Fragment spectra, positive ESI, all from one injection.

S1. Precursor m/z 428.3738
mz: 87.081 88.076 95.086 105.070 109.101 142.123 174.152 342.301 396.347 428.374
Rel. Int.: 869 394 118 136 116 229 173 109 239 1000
assignment: [C5H11O+] [C4H10NO+] [C7H11+] [C8H9+] [C8H13+] [C8H16NO+] - [C20H40NO3+] [C24H46NO3+] [C25H50NO4+ precursor]
ID: Ion formula C25H50NO4+; adduct and structure open. Estimated probability 0.98. RT 5.4 min.

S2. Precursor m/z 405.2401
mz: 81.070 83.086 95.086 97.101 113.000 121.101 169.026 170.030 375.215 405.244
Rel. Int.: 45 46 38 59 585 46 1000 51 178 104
assignment: [C6H9+] [C6H11+] - [C7H13+] - - [C9H6NaO2+] - - [C25H34NaO3+ precursor]
ID: Ion formula C25H34NaO3+; adduct and structure open. This ion alone may not settle the call. Estimated probability 0.96. RT 5.4 min.

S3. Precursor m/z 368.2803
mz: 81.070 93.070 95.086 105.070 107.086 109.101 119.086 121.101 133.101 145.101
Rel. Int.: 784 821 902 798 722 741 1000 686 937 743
assignment: [C6H9+] [C7H9+] [C7H11+] [C8H9+] [C8H11+] [C8H13+] [C9H11+] - [C10H13+] [C11H13+]
ID: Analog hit: 7-hydroxy-1,4a-dimethyl-9-oxo-7-propan-2-yl-2,3,4,4b,5,6,10,10a-octahydrophenanthrene-1-carboxylic acid | CC(C)C1(O)C=C2C(=O)CC3C(C)(C(=O)O)CCCC3(C)C2CC1 | [M+NH4]+ | delta +16.0313 | +CH4. Ion C21H38NO4+, neutral C21H34O4. Treat the relationship as a lead only. RT 5.4 min.

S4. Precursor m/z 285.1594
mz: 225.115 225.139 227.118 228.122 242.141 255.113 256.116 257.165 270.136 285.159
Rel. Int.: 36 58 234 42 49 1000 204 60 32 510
assignment: - [C15H17N2+] [C14H15N2O+] - - [C15H15N2O2+] - [C16H21N2O+] - [C17H21N2O2+ precursor]
ID: Likely formula C17H20N2O2 ([M+H]+, ion C17H21N2O2+). Estimated probability 0.93. RT 5.5 min.

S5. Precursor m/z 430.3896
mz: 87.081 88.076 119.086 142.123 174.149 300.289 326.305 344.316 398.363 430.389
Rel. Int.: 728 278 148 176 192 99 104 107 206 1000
assignment: [C5H11O+] [C4H10NO+] [C9H11+] [C8H16NO+] [C9H20NO2+] [C18H38NO2+] [C20H40NO2+] [C20H42NO3+] [C24H48NO3+] [C25H52NO4+ precursor]
ID: Ion formula probably C25H52NO4+. Estimated probability 0.59. RT 5.6 min.

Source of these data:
Species: Zea mays with Bacillus subtilis
MS platform: Q-Exactive
Preparation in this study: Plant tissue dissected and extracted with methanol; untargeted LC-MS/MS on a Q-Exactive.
Extract: methanol
Treatment: Bacillus subtilis inoculation
Material: corn plant tissue
Project: Corn-Bacillus Interaction V
Repository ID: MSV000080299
